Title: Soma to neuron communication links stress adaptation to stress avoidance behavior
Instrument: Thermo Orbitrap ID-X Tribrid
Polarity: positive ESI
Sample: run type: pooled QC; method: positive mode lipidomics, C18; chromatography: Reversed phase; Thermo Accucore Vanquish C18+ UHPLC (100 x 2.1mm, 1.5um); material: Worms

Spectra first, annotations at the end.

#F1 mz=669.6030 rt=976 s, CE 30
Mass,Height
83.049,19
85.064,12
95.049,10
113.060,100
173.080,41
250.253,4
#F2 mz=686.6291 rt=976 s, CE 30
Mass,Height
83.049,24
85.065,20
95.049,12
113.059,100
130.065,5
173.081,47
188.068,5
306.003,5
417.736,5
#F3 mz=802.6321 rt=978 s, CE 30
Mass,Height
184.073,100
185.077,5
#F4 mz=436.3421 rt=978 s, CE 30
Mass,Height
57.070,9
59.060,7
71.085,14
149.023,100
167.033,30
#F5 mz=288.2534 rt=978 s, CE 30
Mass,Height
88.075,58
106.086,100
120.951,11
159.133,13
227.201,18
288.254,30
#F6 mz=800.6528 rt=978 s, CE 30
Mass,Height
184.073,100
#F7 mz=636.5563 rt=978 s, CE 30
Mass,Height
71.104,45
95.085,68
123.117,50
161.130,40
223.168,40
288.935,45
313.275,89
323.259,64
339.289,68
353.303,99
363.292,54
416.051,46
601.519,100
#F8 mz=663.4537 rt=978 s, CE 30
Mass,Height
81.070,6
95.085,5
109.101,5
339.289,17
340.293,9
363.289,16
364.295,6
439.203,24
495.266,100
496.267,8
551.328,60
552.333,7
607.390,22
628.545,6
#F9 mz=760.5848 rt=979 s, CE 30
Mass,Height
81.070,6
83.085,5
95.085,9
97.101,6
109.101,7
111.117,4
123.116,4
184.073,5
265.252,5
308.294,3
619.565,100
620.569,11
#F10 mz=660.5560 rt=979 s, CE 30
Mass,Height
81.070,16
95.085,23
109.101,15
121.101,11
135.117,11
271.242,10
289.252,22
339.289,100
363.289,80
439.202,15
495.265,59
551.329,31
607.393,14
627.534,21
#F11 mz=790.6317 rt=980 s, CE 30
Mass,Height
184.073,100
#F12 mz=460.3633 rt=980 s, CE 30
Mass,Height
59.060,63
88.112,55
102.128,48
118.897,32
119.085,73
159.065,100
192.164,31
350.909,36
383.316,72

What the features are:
F1 (669.6030): Fragment formulas: 173.080 C8H13O4+, 113.060 C6H9O2+, 85.064 C5H9O+, 83.049 C5H7O+. Likely formula C41H80O6 ([M+H]+, ion C41H81O6+). Confidence 0.78.
F2 (686.6291): Tentative composition C41H84NO6+. This ion alone may not settle the call.
F3 (802.6321): Lipid PC 37:1 (C45H88NO8P, [M+H]+); chains and positions are not fixed. Confidence 1.00.
F4 (436.3421): Likely formula C26H42O4 ([M+NH4]+, ion C26H46NO4+). Likely class: Benzene and substituted derivatives.
F5 (288.2534): Lauryl diethanolamide, CCCCCCCCCCCC(=O)N(CCO)CCO or a close isomer (C16H33NO3, [M+H]+). Likely class: Fatty Acyls. Confidence 0.98.
Chance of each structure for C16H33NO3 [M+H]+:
- Lauryl diethanolamide, CCCCCCCCCCCC(=O)N(CCO)CCO (0.16)
- other (0.84)
F6 (800.6528): Lipid: PC O-38:2 (C46H90NO7P, [M+H]+). Sum composition; the individual chains are not resolved.
F7 (636.5563): Fragments are those of a diacylglycerol. Mass fits DG 36:3, C39H70O5, as [M+NH4]+.
F8 (663.4537): [M+H]+ of C42H63O4P. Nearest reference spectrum Tris(2,4-di-tert-butylphenyl)phosphate, O(c1ccc(C(C)(C)C)cc1C(C)(C)C)P(=O)(Oc1ccc(C(C)(C)C)cc1C(C)(C)C)Oc1ccc(C(C)(C)C)cc1C(C)(C)C; the fit is partial, so an isomer is as likely.
F9 (760.5848): PE 37:1, C42H82NO8P, [M+H]+; phosphatidylethanolamine by its class-specific fragments.
F10 (660.5560): Fragment formulas: 363.289 C23H39O3+, 339.289 C21H39O3+. Likely formula C41H70O5 ([M+NH4]+, ion C41H74NO5+). Likely class: Glycerolipids. Confidence 0.99.
F11 (790.6317): Ion formula C44H89NO8P+; adduct and structure open. Likely class: Glycerophospholipids. Confidence 1.00.
F12 (460.3633): Peaks explained: 159.065 C7H11O4+, 119.085 C9H11+. Ion formula C25H50NO6+; adduct and structure open. Likely class: Glycerolipids. Confidence 0.97.
